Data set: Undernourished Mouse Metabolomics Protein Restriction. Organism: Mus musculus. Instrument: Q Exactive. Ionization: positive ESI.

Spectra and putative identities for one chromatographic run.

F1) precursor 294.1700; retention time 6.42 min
81.0699 6 C6H9+
139.0753 8 C8H11O2+ (C8H13NO2 lost)
151.0749 8 C9H11O2+ (C7H13NO2 lost)
165.0909 19 C10H13O2+ (C6H11NO2 lost)
189.0909 18 C12H13O2+ (C4H11NO2 lost)
202.0982 8
203.1062 11 C13H15O2+ (C3H9NO2 lost)
213.1272 10 C15H17O+ (CH7NO3 lost)
215.1065 13 C14H15O2+ (C2H9NO2 lost)
217.1223 14 C14H17O2+ (C2H7NO2 lost)
231.1374 58 C15H19O2+ (CH5NO2 lost)
241.1221 21 C16H17O2+ (2 H2O + NH3 lost)
259.1323 57 C16H19O3+ (H2O + NH3 lost)
277.1431 100 C16H21O4+ (NH3 lost)
Call: C16H24NO4+; most likely C16H20O4 as [M+NH4]+. No structure assigned. Estimated probability 0.97.
Chance of each structure for C16H20O4 [M+NH4]+: CC1=C(C)C(=O)C(CCC2(C)CCC(=O)O2)=C(C)C1=O (0.24) | CC(=CCC1=C(C)C(=O)C(C)=C(C)C1=O)CCC(=O)O (0.16) | none of these (0.60)

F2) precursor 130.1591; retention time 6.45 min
57.0700 6 C4H9+ (C4H11N lost)
67.0541 1
74.0236 6
74.0963 9 C4H12N+ (C4H8 lost)
77.9989 3
84.0444 1
84.0806 6
85.0648 1
86.0964 2
87.0040 13
88.0388 1
88.1120 58 C5H14N+ (C3H6 lost)
113.9637 2
130.1590 100 C8H20N+ precursor
Call: The ion is C8H20N+. Likely class: Organonitrogen compounds. Estimated probability 1.00.

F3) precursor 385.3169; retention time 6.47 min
57.0700 8 C4H9+
60.0558 8
70.0651 45 C4H8N+
71.0855 5 C5H11+
72.0807 5 C4H10N+
95.0854 5 C7H11+
112.0868 14 C5H10N3+
115.0864 8 C5H11N2O+
116.0705 17 C5H10NO2+
158.0922 27 C6H12N3O2+
175.1188 13 C6H15N4O2+
326.2673 8
368.2896 5 C20H38N3O3+ (NH3 lost)
385.3163 100 C20H41N4O3+ precursor
Call: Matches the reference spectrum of C14:0 N-Acyl Arginine. Formula C20H40N4O3, ion [M+H]+, structure CCCCCCCCCCCCCC(=O)NC(CCCN=C(N)N)C(=O)O. Chain isomers are possible.
